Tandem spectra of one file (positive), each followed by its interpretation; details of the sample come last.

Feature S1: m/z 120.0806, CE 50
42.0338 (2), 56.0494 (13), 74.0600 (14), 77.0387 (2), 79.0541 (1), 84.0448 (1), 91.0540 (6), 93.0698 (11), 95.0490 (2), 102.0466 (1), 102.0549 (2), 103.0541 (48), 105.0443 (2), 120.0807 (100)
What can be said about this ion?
Ion formula C8H10N+; adduct and structure open. Possibly formed in the source. Retention 9.7 min.
Peak assignments: 56.0494 C3H6N+; 77.0387 C6H5+; 91.0540 C7H7+; 93.0698 C7H9+; 103.0541 C8H7+; 120.0807 precursor

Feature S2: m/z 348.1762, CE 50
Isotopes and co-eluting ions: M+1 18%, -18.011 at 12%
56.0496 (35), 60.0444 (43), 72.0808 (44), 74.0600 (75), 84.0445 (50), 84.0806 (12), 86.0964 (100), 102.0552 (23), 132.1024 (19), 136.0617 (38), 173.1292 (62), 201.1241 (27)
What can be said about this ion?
C14H26N3O7+; most likely C14H25N3O7 as [M+H]+. No structure assigned. Retention 9.7 min.
Peak assignments: 56.0496 C3H6N+; 60.0444 C2H6NO+; 72.0808 C4H10N+; 74.0600 C3H8NO+; 84.0445 C4H6NO+; 84.0806 C5H10N+; 86.0964 C5H12N+; 102.0552 C4H8NO2+; 132.1024 C6H14NO2+; 173.1292 C8H17N2O2+; 201.1241 C9H17N2O3+

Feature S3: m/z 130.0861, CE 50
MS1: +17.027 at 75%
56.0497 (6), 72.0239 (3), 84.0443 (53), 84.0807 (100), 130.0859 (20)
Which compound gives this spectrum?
Ion formula C6H12NO2+; adduct and structure open. Possibly formed in the source. Retention 9.7 min.
Peak assignments: 56.0497 C3H6N+; 84.0443 C4H6NO+; 84.0807 C5H10N+; 130.0859 precursor

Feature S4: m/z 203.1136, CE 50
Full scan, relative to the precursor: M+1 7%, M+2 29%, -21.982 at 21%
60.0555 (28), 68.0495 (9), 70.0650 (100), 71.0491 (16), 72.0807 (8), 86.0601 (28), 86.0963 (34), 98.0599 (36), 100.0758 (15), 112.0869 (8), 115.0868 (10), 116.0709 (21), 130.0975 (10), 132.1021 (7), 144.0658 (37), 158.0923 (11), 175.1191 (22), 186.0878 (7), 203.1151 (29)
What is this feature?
Ion formula C7H15N4O3+; adduct and structure open. Retention 9.7 min.
Peak assignments: 68.0495 C4H6N+; 70.0650 C4H8N+; 71.0491 C4H7O+; 72.0807 C4H10N+; 86.0601 C4H8NO+; 86.0963 C5H12N+; 98.0599 C5H8NO+; 100.0758 C5H10NO+; 112.0869 C5H10N3+; 115.0868 C5H11N2O+; 116.0709 C5H10NO2+; 130.0975 C5H12N3O+; 132.1021 C6H14NO2+; 144.0658 C6H10NO3+; 158.0923 C6H12N3O2+; 175.1191 C6H15N4O2+; 186.0878 C7H12N3O3+; 203.1151 precursor

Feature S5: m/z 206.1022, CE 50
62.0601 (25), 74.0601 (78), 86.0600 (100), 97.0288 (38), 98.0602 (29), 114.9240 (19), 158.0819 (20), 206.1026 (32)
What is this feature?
Ion formula C8H16NO5+; adduct and structure open. Retention 9.7 min.
Peak assignments: 62.0601 C2H8NO+; 74.0601 C3H8NO+; 86.0600 C4H8NO+; 97.0288 C5H5O2+; 98.0602 C5H8NO+; 158.0819 C7H12NO3+; 206.1026 precursor

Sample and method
Source: Escherichia coli
MS platform: Thermo Orbitrap Exploris 240
Treatment: untreated growth control
Strain: clinical isolate
Time: 2 h
Material: culture supernatant
Dataset: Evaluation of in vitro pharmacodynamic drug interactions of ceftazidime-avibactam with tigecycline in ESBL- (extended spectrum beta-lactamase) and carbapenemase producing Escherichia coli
